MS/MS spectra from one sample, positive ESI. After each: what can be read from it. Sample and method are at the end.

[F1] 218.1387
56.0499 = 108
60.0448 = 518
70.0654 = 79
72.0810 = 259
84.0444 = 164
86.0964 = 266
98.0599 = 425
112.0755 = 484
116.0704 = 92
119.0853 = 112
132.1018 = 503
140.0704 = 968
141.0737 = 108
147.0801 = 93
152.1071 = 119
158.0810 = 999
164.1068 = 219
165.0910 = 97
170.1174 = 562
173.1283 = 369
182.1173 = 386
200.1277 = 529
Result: The ion is C10H20NO4+. Confidence 0.99. Elutes at 0.5 min.
Peaks:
56.0499 C3H6N+ (loss of C7H14O4)
60.0448 C2H6NO+ (loss of C8H14O3)
70.0654 C4H8N+ (loss of C6H12O4)
72.0810 C4H10N+ (loss of C6H10O4)
84.0444 C4H6NO+ (loss of C6H14O3)
86.0964 C5H12N+ (loss of C5H8O4)
98.0599 C5H8NO+ (loss of C5H12O3)
112.0755 C6H10NO+ (loss of C4H10O3)
116.0704 C5H10NO2+ (loss of C5H10O2)
119.0853 C9H11+ (loss of CH9NO4)
132.1018 C6H14NO2+ (loss of C4H6O2)
140.0704 C7H10NO2+ (loss of C3H10O2)
147.0801 C10H11O+ (loss of H9NO3)
152.1071 C9H14NO+ (loss of CH6O3)
158.0810 C7H12NO3+ (loss of C3H8O)
164.1068 C10H14NO+ (loss of 3 H2O)
165.0910 C10H13O2+ (loss of 2 H2O + NH3)
170.1174 C9H16NO2+ (loss of CH4O2)
182.1173 C10H16NO2+ (loss of 2 H2O)
200.1277 C10H18NO3+ (loss of H2O)

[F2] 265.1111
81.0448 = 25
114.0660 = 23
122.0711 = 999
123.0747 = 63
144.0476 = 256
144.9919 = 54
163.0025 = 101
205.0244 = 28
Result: The ion is C12H17N4OS+. Class: Diazines. Confidence 1.00. Elutes at 0.3 min.
Peaks:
122.0711 C6H8N3+ (loss of C6H9NOS)
144.0476 C6H10NOS+ (loss of C6H7N3)

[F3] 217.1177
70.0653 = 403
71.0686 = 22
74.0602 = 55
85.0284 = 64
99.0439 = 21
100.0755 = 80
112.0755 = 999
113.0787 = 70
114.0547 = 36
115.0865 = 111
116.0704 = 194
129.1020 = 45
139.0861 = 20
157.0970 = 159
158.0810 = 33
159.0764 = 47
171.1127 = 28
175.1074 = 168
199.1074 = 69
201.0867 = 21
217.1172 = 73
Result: 2,5-Bis(acetylamino)pentanoic acid, C9H16N2O4, [M+H]+, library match (level 2). SMILES CC(=O)NCCCC(NC(C)=O)C(=O)O. Elutes at 0.4 min.
Peaks:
70.0653 C4H8N+ (loss of C5H9NO4)
85.0284 C4H5O2+ (loss of C5H12N2O2)
112.0755 C6H10NO+ (loss of C3H7NO3)
114.0547 C5H8NO2+ (loss of C4H9NO2)
115.0865 C5H11N2O+ (loss of C4H6O3)
116.0704 C5H10NO2+ (loss of C4H7NO2)
129.1020 C6H13N2O+ (loss of C3H4O3)
139.0861 C7H11N2O+ (loss of C2H6O3)
157.0970 C7H13N2O2+ (loss of C2H4O2)
158.0810 C7H12NO3+ (loss of C2H5NO)
159.0764 C6H11N2O3+ (loss of C3H6O)
171.1127 C8H15N2O2+ (loss of CH2O2)
175.1074 C7H15N2O3+ (loss of C2H2O)
199.1074 C9H15N2O3+ (loss of H2O)
217.1172 C9H17N2O4+ precursor

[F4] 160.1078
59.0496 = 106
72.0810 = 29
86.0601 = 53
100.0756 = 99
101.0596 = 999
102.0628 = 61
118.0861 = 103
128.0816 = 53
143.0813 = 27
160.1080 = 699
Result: Ion C6H14N3O2+, likely [M+H]+ of C6H13N3O2; structure open. Confidence 0.97. Elutes at 0.4 min.
Chance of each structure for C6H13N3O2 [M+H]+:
Guanidinobutyric acid methyl ester, COC(=O)CCCNC(=N)N 0.37
delta-guanidinovaleric acid, N=C(N)NCCCCC(=O)O 0.07
none of these 0.56
Peaks:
59.0496 C3H7O+ (loss of C3H7N3O)
86.0601 C4H8NO+ (loss of C2H6N2O)
100.0756 C5H10NO+ (loss of CH4N2O)
101.0596 C5H9O2+ (loss of CH5N3)
118.0861 C5H12NO2+ (loss of CH2N2)
128.0816 C5H10N3O+ (loss of CH4O)
160.1080 C6H14N3O2+ precursor

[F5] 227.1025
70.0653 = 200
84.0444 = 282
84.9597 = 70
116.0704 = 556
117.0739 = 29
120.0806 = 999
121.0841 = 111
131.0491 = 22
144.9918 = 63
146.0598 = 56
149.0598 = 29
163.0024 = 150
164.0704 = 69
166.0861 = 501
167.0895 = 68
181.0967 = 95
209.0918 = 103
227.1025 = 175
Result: The ion is C10H15N2O4+. Class: Carboxylic acids and derivatives. Confidence 1.00. Elutes at 0.5 min.
Peaks:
70.0653 C4H8N+ (loss of C6H7NO4)
84.0444 C4H6NO+ (loss of C6H9NO3)
116.0704 C5H10NO2+ (loss of C5H5NO2)
120.0806 C8H10N+ (loss of C2H5NO4)
146.0598 C9H8NO+ (loss of CH7NO3)
164.0704 C9H10NO2+ (loss of CH5NO2)
166.0861 C9H12NO2+ (loss of CH3NO2)
181.0967 C9H13N2O2+ (loss of CH2O2)
209.0918 C10H13N2O3+ (loss of H2O)
227.1025 C10H15N2O4+ precursor

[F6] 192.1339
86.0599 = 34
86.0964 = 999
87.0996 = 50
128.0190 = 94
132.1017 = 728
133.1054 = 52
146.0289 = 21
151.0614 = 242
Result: The ion is C7H18N3O3+. Confidence 0.98. Elutes at 0.4 min.
Chance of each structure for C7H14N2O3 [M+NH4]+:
CC(C)CC(NC(N)=O)C(=O)O 0.16
none of these 0.84
Peaks:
86.0964 C5H12N+ (loss of C2H6N2O3)
132.1017 C6H14NO2+ (loss of CH4N2O)

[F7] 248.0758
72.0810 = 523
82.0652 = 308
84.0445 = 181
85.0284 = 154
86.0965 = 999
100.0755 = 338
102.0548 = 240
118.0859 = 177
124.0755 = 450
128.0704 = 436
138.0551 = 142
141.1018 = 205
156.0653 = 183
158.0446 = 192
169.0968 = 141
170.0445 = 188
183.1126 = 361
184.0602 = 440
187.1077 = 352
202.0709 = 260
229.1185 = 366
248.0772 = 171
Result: Tentative composition C9H14NO7+. Confidence 0.76. Elutes at 0.4 min.
Peaks:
72.0810 C4H10N+ (loss of C5H4O7)
82.0652 C5H8N+ (loss of C4H6O7)
84.0445 C4H6NO+ (loss of C5H8O6)
85.0284 C4H5O2+ (loss of C5H9NO5)
86.0965 C5H12N+ (loss of C4H2O7)
100.0755 C5H10NO+ (loss of C4H4O6)
102.0548 C4H8NO2+ (loss of C5H6O5)
118.0859 C5H12NO2+ (loss of C4H2O5)
124.0755 C7H10NO+ (loss of C2H4O6)
128.0704 C6H10NO2+ (loss of C3H4O5)
138.0551 C7H8NO2+ (loss of C2H6O5)
156.0653 C7H10NO3+ (loss of C2H4O4)
158.0446 C6H8NO4+ (loss of C3H6O3)
170.0445 C7H8NO4+ (loss of C2H6O3)
184.0602 C8H10NO4+ (loss of CH2O2 + H2O)
202.0709 C8H12NO5+ (loss of CH2O2)
248.0772 C9H14NO7+ precursor

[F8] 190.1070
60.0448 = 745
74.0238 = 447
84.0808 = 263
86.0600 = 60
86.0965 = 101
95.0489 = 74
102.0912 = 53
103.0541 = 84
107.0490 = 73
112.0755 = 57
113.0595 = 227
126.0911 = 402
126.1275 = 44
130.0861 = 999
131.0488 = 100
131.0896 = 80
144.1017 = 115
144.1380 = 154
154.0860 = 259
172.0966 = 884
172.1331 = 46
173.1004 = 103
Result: The ion is C8H16NO4+. Class: Carboxylic acids and derivatives. Confidence 1.00. Elutes at 0.5 min.
Peaks:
60.0448 C2H6NO+ (loss of C6H10O3)
74.0238 C2H4NO2+ (loss of C6H12O2)
84.0808 C5H10N+ (loss of C3H6O4)
86.0600 C4H8NO+ (loss of C4H8O3)
86.0965 C5H12N+ (loss of C3H4O4)
95.0489 C6H7O+ (loss of C2H9NO3)
102.0912 C5H12NO+ (loss of C3H4O3)
107.0490 C7H7O+ (loss of CH9NO3)
112.0755 C6H10NO+ (loss of C2H6O3)
113.0595 C6H9O2+ (loss of C2H7NO2)
126.0911 C7H12NO+ (loss of CH2O2 + H2O)
130.0861 C6H12NO2+ (loss of C2H4O2)
144.1017 C7H14NO2+ (loss of CH2O2)
154.0860 C8H12NO2+ (loss of 2 H2O)
172.0966 C8H14NO3+ (loss of H2O)

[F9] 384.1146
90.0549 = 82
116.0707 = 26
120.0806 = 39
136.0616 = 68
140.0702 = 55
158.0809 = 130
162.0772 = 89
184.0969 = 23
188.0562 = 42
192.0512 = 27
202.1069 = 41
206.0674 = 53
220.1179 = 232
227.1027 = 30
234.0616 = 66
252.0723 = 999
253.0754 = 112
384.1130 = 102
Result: Formula C14H17N5O8, ion [M+H]+. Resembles S-N6-succinyladenosine (O=C(O)CC(Nc1ncnc2c1ncn2C1OC(CO)C(O)C1O)C(=O)O) but not peak for peak; possibly an isomer. Elutes at 0.6 min.
Peaks:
136.0616 C5H6N5+
162.0772 C7H8N5+
188.0562 C8H6N5O+ (loss of C6H12O7)
192.0512 C7H6N5O2+ (loss of C7H12O6)
206.0674 C8H8N5O2+ (loss of C6H10O6)
252.0723 C9H10N5O4+ (loss of C5H8O4)
384.1130 C14H18N5O8+ precursor

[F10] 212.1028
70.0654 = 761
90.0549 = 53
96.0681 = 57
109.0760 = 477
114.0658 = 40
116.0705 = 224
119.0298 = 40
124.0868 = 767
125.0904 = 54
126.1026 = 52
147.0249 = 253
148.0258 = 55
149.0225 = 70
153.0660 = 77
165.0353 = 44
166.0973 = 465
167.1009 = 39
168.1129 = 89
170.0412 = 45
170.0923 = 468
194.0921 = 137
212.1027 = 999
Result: Ion C9H14N3O3+, likely [M+H]+ of C9H13N3O3; structure open. Class: Carboxylic acids and derivatives. Confidence 0.97. Elutes at 0.3 min.
Chance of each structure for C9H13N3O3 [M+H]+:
N-Acetyl-1-methyl-histidine, CC(=O)NC(Cc1cn(C)cn1)C(=O)O 0.07
N-Acetyl-3-methylhistidine, CC(=O)NC(Cc1cncn1C)C(=O)O 0.05
none of these 0.88
Peaks:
70.0654 C4H8N+ (loss of C5H6N2O3)
90.0549 C3H8NO2+ (loss of C6H6N2O)
109.0760 C6H9N2+ (loss of C3H5NO3)
114.0658 C4H8N3O+ (loss of C5H6O2)
116.0705 C5H10NO2+ (loss of C4H4N2O)
124.0868 C6H10N3+ (loss of C3H4O3)
126.1026 C6H12N3+ (loss of C3H2O3)
153.0660 C7H9N2O2+ (loss of C2H5NO)
166.0973 C8H12N3O+ (loss of CH2O2)
168.1129 C8H14N3O+ (loss of CO2)
170.0923 C7H12N3O2+ (loss of C2H2O)
194.0921 C9H12N3O2+ (loss of H2O)
212.1027 C9H14N3O3+ precursor

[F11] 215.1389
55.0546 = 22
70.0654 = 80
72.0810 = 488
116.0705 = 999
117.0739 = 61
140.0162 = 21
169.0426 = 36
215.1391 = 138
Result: [M+H]+, C10H18N2O3, CC(C)C(N)C(=O)N1CCCC1C(=O)O, Valylproline [level 2]. (Organic acids and derivatives / Carboxylic acids and derivatives). Elutes at 0.5 min.
Peaks:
55.0546 C4H7+ (loss of C6H12N2O3)
70.0654 C4H8N+ pyrrolinium (proline/pyrrolidine immonium)
72.0810 C4H10N+ valine immonium
116.0705 C5H10NO2+ (*N1CCCC1C(=O)O)
215.1391 C10H19N2O3+ precursor

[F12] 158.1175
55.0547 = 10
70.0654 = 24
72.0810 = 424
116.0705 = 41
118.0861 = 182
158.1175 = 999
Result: Tentative composition C8H16NO2+. Confidence 0.86. Elutes at 0.3 min.
Peaks:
70.0654 C4H8N+ (loss of C4H8O2)
72.0810 C4H10N+ (loss of C4H6O2)
116.0705 C5H10NO2+ (loss of C3H6)
118.0861 C5H12NO2+ (loss of C3H4)
158.1175 C8H16NO2+ precursor

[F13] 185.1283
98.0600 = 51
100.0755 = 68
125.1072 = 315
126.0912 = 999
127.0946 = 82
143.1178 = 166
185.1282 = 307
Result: The ion is C9H17N2O2+. Confidence 1.00. Elutes at 0.6 min.
Peaks:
98.0600 C5H8NO+ (loss of C4H9NO)
100.0755 C5H10NO+ (loss of C4H7NO)
125.1072 C7H13N2+ (loss of C2H4O2)
126.0912 C7H12NO+ (loss of C2H5NO)
143.1178 C7H15N2O+ (loss of C2H2O)
185.1282 C9H17N2O2+ precursor

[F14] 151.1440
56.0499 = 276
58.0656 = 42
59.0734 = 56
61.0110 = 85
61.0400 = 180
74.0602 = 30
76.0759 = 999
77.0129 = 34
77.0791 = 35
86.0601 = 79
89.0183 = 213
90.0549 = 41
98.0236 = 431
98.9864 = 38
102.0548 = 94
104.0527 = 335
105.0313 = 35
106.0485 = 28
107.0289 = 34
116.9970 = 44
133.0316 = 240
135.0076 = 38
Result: The ion is C6H19N2O2+. Confidence 0.96. Elutes at 0.3 min.
Peaks:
56.0499 C3H6N+ (loss of C3H13NO2)
58.0656 C3H8N+ (loss of C3H11NO2)
76.0759 C3H10NO+ (loss of C3H9NO)

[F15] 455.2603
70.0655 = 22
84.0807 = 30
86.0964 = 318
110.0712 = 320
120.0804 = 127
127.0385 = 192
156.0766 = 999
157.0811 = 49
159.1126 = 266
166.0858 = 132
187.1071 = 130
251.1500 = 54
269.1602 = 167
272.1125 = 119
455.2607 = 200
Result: Ion C20H35N6O6+, likely [M+H]+ of C20H34N6O6; structure open. Confidence 0.98. Elutes at 0.5 min.
Chance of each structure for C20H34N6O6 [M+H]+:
CC(C)CC(NC(=O)C(NC(=O)C(N)CO)C(C)C)C(=O)NC(Cc1cnc[nH]1)C(=O)O (in silico) 0.07
CCC(C)C(NC(=O)C(NC(=O)C(N)CO)C(C)C)C(=O)NC(Cc1cnc[nH]1)C(=O)O (in silico) 0.06
none of these 0.87
Peaks:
86.0964 C5H12N+
110.0712 C5H8N3+
120.0804 C8H10N+
127.0385 C6H7O3+
156.0766 C6H10N3O2+
159.1126 C7H15N2O2+
166.0858 C9H12NO2+
187.1071 C8H15N2O3+
251.1500 C12H19N4O2+
269.1602 C12H21N4O3+ (loss of C8H14N2O3)
272.1125 C12H18NO6+ (loss of C8H17N5)
455.2607 C20H35N6O6+ precursor

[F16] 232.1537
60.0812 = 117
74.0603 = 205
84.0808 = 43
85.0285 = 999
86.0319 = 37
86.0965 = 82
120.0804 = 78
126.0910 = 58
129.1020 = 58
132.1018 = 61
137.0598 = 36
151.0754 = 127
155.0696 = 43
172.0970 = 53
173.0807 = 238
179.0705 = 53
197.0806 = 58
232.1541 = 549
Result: Level 3: CAR 4:0 | C11H21NO4 | [M+H]+. Elutes at 0.6 min.
Peaks:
60.0812 C3H10N+ (loss of C8H12O4)
74.0603 C3H8NO+ (loss of C8H14O3)
84.0808 C5H10N+ (loss of C6H12O4)
85.0285 C4H5O2+ (loss of C7H17NO2)
86.0965 C5H12N+ (loss of C6H10O4)
120.0804 C8H10N+ (loss of C3H12O4)
126.0910 C7H12NO+ (loss of C4H10O3)
132.1018 C6H14NO2+ (loss of C5H8O2)
151.0754 C9H11O2+ (loss of C2H11NO2)
155.0696 C8H11O3+ (loss of C3H11NO)
172.0970 C8H14NO3+ (loss of C3H8O)
173.0807 C8H13O4+ (loss of C3H9N)
232.1541 C11H22NO4+ precursor

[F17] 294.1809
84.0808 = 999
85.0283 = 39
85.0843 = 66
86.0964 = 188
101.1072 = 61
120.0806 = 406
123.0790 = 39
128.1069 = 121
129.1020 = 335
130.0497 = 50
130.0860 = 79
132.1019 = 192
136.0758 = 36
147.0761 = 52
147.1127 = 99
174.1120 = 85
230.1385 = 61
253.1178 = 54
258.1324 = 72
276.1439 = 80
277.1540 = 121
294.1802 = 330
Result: Ion C15H24N3O3+, likely [M+H]+ of C15H23N3O3; structure open. Class: Carboxylic acids and derivatives. Confidence 0.96. Elutes at 0.5 min.
Chance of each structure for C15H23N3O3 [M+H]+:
Lysylphenylalanine, NCCCCC(N)C(=O)NC(Cc1ccccc1)C(=O)O 0.47
phenylalanyllysine, NCCCCC(NC(=O)C(N)Cc1ccccc1)C(=O)O 0.11
none of these 0.42
Peaks:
84.0808 C5H10N+
86.0964 C5H12N+
101.1072 C5H13N2+ (loss of C10H11NO3)
120.0806 C8H10N+ (loss of C7H14N2O3)
128.1069 C7H14NO+ (loss of C8H10N2O2)
129.1020 C6H13N2O+ (loss of C9H11NO2)
130.0497 C5H8NO3+ (loss of C10H16N2)
130.0860 C6H12NO2+ (loss of C9H12N2O)
132.1019 C6H14NO2+ (loss of C9H10N2O)
147.0761 C5H11N2O3+ (loss of C10H13N)
147.1127 C6H15N2O2+ (loss of C9H9NO)
174.1120 C8H16NO3+ (loss of C7H8N2)
277.1540 C15H21N2O3+ (loss of NH3)
294.1802 C15H24N3O3+ precursor

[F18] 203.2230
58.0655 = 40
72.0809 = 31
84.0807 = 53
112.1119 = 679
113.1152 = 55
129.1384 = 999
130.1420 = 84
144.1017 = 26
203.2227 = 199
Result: Spermine, C10H26N4, [M+H]+, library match (level 2). SMILES NCCCNCCCCNCCCN. Elutes at 0.3 min.
Peaks:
58.0655 C3H8N+ (loss of C7H19N3)
72.0809 C4H10N+ (loss of C6H17N3)
84.0807 C5H10N+ (loss of C5H17N3)
129.1384 C7H17N2+ (*CCCCNCCCN)
203.2227 C10H27N4+ precursor

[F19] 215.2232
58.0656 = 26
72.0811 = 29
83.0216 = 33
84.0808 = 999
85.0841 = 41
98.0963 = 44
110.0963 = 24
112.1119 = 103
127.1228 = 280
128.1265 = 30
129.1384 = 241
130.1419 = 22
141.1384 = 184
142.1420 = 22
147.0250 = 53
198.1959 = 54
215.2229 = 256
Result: Ion C11H27N4+, likely [M+H]+ of C11H26N4; structure open. Class: Organonitrogen compounds. Confidence 0.97. Elutes at 0.3 min.
Chance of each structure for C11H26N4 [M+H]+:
C=NCCCNCCCCNCCCN 0.23
1,4,8,12-tetrazacyclopentadecane, C1CNCCCNCCNCCCNC1 0.06
1,4,7,11-tetrazacyclopentadecane, C1CCNCCNCCNCCCNC1 0.04
none of these 0.67
Peaks:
84.0808 C5H10N+ (loss of C6H17N3)
98.0963 C6H12N+ (loss of C5H15N3)
112.1119 C7H14N+ (loss of C4H13N3)
127.1228 C7H15N2+ (loss of C4H12N2)
129.1384 C7H17N2+ (loss of C4H10N2)
141.1384 C8H17N2+ (loss of C3H10N2)
198.1959 C11H24N3+ (loss of NH3)
215.2229 C11H27N4+ precursor

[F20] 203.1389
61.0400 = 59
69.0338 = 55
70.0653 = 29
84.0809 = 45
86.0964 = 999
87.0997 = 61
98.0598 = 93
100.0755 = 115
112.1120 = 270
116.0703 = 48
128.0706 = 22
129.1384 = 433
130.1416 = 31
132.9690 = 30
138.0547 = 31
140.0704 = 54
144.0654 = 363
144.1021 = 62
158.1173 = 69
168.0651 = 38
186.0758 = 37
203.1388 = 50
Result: The ion is C9H19N2O3+. Confidence 0.99. Elutes at 0.4 min.
Peaks:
69.0338 C4H5O+ (loss of C5H14N2O2)
84.0809 C5H10N+ (loss of C4H9NO3)
86.0964 C5H12N+ (loss of C4H7NO3)
98.0598 C5H8NO+ (loss of C4H11NO2)
100.0755 C5H10NO+ (loss of C4H9NO2)
112.1120 C7H14N+ (loss of C2H5NO3)
116.0703 C5H10NO2+ (loss of C4H9NO)
129.1384 C7H17N2+ (loss of C2H2O3)
140.0704 C7H10NO2+ (loss of C2H9NO)
144.0654 C6H10NO3+ (loss of C3H9N)
144.1021 C7H14NO2+ (loss of C2H5NO)
158.1173 C8H16NO2+ (loss of CH3NO)
203.1388 C9H19N2O3+ precursor

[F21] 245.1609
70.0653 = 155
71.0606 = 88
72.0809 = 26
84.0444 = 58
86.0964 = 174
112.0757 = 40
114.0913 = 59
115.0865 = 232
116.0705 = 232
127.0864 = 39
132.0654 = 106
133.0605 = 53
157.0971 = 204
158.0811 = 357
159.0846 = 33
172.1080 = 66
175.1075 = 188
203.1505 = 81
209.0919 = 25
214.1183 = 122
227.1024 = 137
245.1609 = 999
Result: Ion C10H21N4O3+, likely [M+H]+ of C10H20N4O3; structure open. Class: Carboxylic acids and derivatives. Confidence 0.95. Elutes at 0.4 min.
Chance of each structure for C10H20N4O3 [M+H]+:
CN=C(NC)NCCCC(NC(C)=O)C(=O)O (in silico) 0.23
none of these 0.77
Peaks:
70.0653 C4H8N+ (loss of C6H13N3O3)
71.0606 C3H7N2+ (loss of C7H14N2O3)
72.0809 C4H10N+ (loss of C6H11N3O3)
84.0444 C4H6NO+ (loss of C6H15N3O2)
86.0964 C5H12N+ (loss of C5H9N3O3)
112.0757 C6H10NO+ (loss of C4H11N3O2)
114.0913 C6H12NO+ (loss of C4H9N3O2)
115.0865 C5H11N2O+ (loss of C5H10N2O2)
116.0705 C5H10NO2+ (loss of C5H11N3O)
127.0864 C6H11N2O+ (loss of C4H10N2O2)
132.0654 C5H10NO3+ (loss of C5H11N3)
133.0605 C4H9N2O3+ (loss of C6H12N2)
157.0971 C7H13N2O2+ (loss of C3H8N2O)
158.0811 C7H12NO3+ (loss of C3H9N3)
172.1080 C7H14N3O2+ (loss of C3H7NO)
175.1075 C7H15N2O3+ (loss of C3H6N2)
203.1505 C8H19N4O2+ (loss of C2H2O)
214.1183 C9H16N3O3+ (loss of CH5N)
245.1609 C10H21N4O3+ precursor

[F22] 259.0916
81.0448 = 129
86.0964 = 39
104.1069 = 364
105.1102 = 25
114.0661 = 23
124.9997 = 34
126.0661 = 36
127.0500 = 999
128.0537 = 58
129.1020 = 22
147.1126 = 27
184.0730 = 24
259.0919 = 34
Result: Ion C10H15N2O6+, likely [M+H]+ of C10H14N2O6; structure open. Confidence 0.95. Elutes at 0.3 min.
Chance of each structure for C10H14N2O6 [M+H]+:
Imidazoleacetic acid riboside, O=C(O)Cc1cn(C2OC(CO)C(O)C2O)cn1 0.35
O=C(O)Cc1cncn1C1OC(CO)C(O)C1O 0.05
none of these 0.60
Peaks:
81.0448 C4H5N2+ (loss of C6H10O6)
127.0500 C5H7N2O2+ (loss of C5H8O4)
259.0919 C10H15N2O6+ precursor

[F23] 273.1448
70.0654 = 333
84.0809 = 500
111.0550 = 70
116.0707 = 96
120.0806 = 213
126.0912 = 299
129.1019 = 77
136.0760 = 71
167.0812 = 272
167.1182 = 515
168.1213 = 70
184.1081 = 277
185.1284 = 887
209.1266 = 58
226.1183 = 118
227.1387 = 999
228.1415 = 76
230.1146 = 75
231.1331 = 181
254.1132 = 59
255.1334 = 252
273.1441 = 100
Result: Ion C12H21N2O5+, likely [M+H]+ of C12H20N2O5; structure open. Class: Carboxylic acids and derivatives. Confidence 0.84. Elutes at 0.6 min.
Chance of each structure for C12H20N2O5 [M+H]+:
2-acetamido-6-(4-hydroxy-2-oxopyrrolidin-1-yl)hexanoic acid, CC(=O)NC(CCCCN1CC(O)CC1=O)C(=O)O 0.50
none of these 0.50
Peaks:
70.0654 C4H8N+
84.0809 C5H10N+ (loss of C7H11NO5)
111.0550 C5H7N2O+ (loss of C7H14O4)
116.0707 C5H10NO2+ (loss of C7H11NO3)
120.0806 C8H10N+ (loss of C4H11NO5)
126.0912 C7H12NO+ (loss of C5H9NO4)
129.1019 C6H13N2O+ (loss of C6H8O4)
136.0760 C8H10NO+ (loss of C4H11NO4)
167.0812 C8H11N2O2+ (loss of C4H10O3)
167.1182 C9H15N2O+ (loss of C3H6O4)
185.1284 C9H17N2O2+ (loss of C3H4O3)
227.1387 C11H19N2O3+ (loss of CH2O2)
231.1331 C10H19N2O4+ (loss of C2H2O)
255.1334 C12H19N2O4+ (loss of H2O)
273.1441 C12H21N2O5+ precursor

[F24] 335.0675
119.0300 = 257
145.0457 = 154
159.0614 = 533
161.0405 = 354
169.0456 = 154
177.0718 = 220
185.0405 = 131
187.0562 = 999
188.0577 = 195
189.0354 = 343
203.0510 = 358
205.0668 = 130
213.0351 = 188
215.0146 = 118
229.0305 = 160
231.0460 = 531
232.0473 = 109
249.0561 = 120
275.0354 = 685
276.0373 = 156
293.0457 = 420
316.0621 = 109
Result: Unknown. Elutes at 0.3 min.

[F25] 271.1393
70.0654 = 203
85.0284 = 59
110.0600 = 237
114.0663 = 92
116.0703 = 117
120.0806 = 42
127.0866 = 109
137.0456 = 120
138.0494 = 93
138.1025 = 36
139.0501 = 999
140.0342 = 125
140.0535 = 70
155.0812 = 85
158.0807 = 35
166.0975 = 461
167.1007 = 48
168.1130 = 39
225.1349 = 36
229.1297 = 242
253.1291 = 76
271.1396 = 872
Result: Ion C11H19N4O4+, likely [M+H]+ of C11H18N4O4; structure open. Class: Carboxylic acids and derivatives. Confidence 0.93. Elutes at 0.4 min.
Chance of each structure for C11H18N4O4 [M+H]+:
CC(=O)NC(CCCN=C1NC(=O)C(C)N1)C(=O)O (in silico) 0.17
none of these 0.83
Peaks:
70.0654 C4H8N+
85.0284 C4H5O2+ (loss of C7H14N4O2)
110.0600 C6H8NO+ (loss of C5H11N3O3)
114.0663 C4H8N3O+ (loss of C7H11NO3)
116.0703 C5H10NO2+ (loss of C6H9N3O2)
120.0806 C8H10N+ (loss of C3H9N3O4)
127.0866 C6H11N2O+ (loss of C5H8N2O3)
137.0456 C5H5N4O+ (loss of C6H14O3)
139.0501 C6H7N2O2+ (loss of C5H12N2O2)
140.0342 C6H6NO3+ (loss of C5H13N3O)
155.0812 C7H11N2O2+ (loss of C4H8N2O2)
166.0975 C8H12N3O+ (loss of C3H7NO3)
229.1297 C9H17N4O3+ (loss of C2H2O)
253.1291 C11H17N4O3+ (loss of H2O)
271.1396 C11H19N4O4+ precursor

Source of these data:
Species: Rattus norvegicus
MS platform: Q Exactive
Preparation in this study: Thermo Q Exactive, C18 reversed-phase UHPLC, positive polarity LC-MS/MS, 5 uL injection.
Run details: method: C18 RP-UHPLC, Q Exactive, positive mode; material: urine
Tags: Urine, Plasma, metabolomics
Accession: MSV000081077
